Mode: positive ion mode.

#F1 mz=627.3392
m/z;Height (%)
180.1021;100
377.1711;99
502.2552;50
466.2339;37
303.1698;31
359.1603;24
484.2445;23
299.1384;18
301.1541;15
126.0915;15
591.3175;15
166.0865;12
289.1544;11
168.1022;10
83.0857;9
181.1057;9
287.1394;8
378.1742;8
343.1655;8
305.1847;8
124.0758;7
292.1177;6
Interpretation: Ion C33H47N4O8+, likely [M+H]+ of C33H46N4O8; structure open. (p = 0.92). It comes off at 206 s.
Annotated peaks: 83.0857 C6H11+; 124.0758 C7H10NO+; 126.0915 C7H12NO+; 166.0865 C9H12NO2+; 168.1022 C9H14NO2+; 180.1021 C10H14NO2+; 287.1394 C16H19N2O3+; 289.1544 C16H21N2O3+; 292.1177 C15H18NO5+; 299.1384 C17H19N2O3+; 301.1541 C17H21N2O3+; 303.1698 C17H23N2O3+; 305.1847 C17H25N2O3+; 343.1655 C19H23N2O4+; 359.1603 C19H23N2O5+; 377.1711 C19H25N2O6+; 466.2339 C26H32N3O5+; 484.2445 C26H34N3O6+; 502.2552 C26H36N3O7+; 591.3175 C33H43N4O6+ (loss of 2 H2O)

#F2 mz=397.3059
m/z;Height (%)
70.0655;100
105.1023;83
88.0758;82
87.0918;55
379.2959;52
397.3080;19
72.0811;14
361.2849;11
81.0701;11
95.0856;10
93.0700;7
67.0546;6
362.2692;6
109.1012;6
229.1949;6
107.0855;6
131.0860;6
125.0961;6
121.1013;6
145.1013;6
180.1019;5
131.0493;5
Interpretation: The ion is C22H41N2O4+. (p = 0.95). It comes off at 205 s.
Annotated peaks: 67.0546 C5H7+; 70.0655 C4H8N+; 72.0811 C4H10N+; 81.0701 C6H9+; 87.0918 C4H11N2+; 88.0758 C4H10NO+; 93.0700 C7H9+; 95.0856 C7H11+; 105.1023 C4H13N2O+; 107.0855 C8H11+; 109.1012 C8H13+; 125.0961 C8H13O+; 131.0493 C9H7O+; 131.0860 C10H11+; 145.1013 C11H13+; 180.1019 C10H14NO2+; 361.2849 C22H37N2O2+ (loss of 2 H2O); 362.2692 C22H36NO3+ (loss of H2O + NH3); 379.2959 C22H39N2O3+ (loss of H2O); 397.3080 C22H41N2O4+ (precursor)

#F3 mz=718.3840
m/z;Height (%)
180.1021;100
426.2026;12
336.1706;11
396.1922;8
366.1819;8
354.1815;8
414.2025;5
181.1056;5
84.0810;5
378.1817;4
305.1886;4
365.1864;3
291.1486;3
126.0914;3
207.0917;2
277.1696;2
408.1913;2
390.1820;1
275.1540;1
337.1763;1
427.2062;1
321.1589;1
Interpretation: No confident match or formula. It comes off at 200 s.

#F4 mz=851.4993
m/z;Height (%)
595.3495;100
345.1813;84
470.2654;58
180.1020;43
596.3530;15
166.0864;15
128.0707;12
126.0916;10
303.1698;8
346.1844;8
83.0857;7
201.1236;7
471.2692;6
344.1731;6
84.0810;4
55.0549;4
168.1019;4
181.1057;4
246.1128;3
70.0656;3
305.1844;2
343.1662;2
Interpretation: Not annotated. It comes off at 204 s.

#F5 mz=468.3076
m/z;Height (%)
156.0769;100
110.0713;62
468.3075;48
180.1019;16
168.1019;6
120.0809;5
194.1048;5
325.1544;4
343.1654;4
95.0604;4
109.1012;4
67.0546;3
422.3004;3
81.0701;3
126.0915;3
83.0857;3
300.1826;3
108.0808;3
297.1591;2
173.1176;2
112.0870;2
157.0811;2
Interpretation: Ion C24H42N3O6+, likely [M+H]+ of C24H41N3O6; structure open. (p = 0.92). It comes off at 191 s.
Annotated peaks: 110.0713 C5H8N3+; 120.0809 C8H10N+; 156.0769 C6H10N3O2+; 168.1019 C9H14NO2+; 180.1019 C10H14NO2+; 468.3075 C24H42N3O6+ (precursor)

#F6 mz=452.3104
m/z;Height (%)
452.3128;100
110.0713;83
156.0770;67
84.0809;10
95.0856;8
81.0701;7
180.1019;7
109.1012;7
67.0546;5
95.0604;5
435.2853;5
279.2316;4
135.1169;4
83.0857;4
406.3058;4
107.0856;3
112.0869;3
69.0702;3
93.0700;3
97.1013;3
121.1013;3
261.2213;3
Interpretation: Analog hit: His-CA | CC(CCC(=O)NC(Cc1c[nH]cn1)C(=O)O)C1CCC2C3C(O)CC4CC(O)CCC4(C)C3CC(O)C12C | [M+H-H2O]+ | delta -76.0313 | -C6H4. Ion formula C24H42N3O5+. The scaffold is a hypothesis. It comes off at 194 s.
Annotated peaks: 67.0546 C5H7+; 69.0702 C5H9+; 81.0701 C6H9+; 83.0857 C6H11+; 93.0700 C7H9+; 95.0604 C5H7N2+; 95.0856 C7H11+; 107.0856 C8H11+; 109.1012 C8H13+; 110.0713 C5H8N3+; 112.0869 C5H10N3+; 135.1169 C10H15+; 156.0770 C6H10N3O2+; 261.2213 C18H29O+; 452.3128 C24H42N3O5+ (precursor)

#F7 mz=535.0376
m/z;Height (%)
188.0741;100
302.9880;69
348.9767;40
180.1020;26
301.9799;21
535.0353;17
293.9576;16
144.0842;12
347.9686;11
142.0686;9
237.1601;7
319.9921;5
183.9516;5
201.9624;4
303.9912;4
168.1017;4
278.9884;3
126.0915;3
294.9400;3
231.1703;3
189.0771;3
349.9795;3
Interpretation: Not annotated. It comes off at 200 s.

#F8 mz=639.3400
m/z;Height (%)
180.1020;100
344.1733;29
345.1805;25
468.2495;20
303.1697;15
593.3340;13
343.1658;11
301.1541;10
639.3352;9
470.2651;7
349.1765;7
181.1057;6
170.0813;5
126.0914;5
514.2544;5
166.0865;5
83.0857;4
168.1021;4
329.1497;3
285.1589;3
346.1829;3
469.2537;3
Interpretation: No annotation. It comes off at 203 s.

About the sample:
Source: Homo sapiens
Acquired on: Q Exactive
Preparation in this study: Dry swabs extracted with ethanol-water (9:1) or methanol for urine, with sulfa drug internal standards; reverse-phase C18 LC-MS, positive electrospray, Q Exactive.
This injection: extract: ethanol-water (9:1); clinical group: healthy; material: feces; method: C18 positive ESI, Q Exactive
Study: Amerindians UrbanizationGradient
Tags: feces, urine, skin, urban
Accession: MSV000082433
